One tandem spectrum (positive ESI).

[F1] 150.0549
75.926:15 103.052:14 105.032:100[C7H5O+ (CH3NO lost)] 108.961:17 121.029:15[C7H5O2+ (CH3N lost)]
ID: The ion is C8H8NO2+. RT 1.1 min.

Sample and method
Source: Homo sapiens
Acquired on: maXis
Material: skin swab
Project: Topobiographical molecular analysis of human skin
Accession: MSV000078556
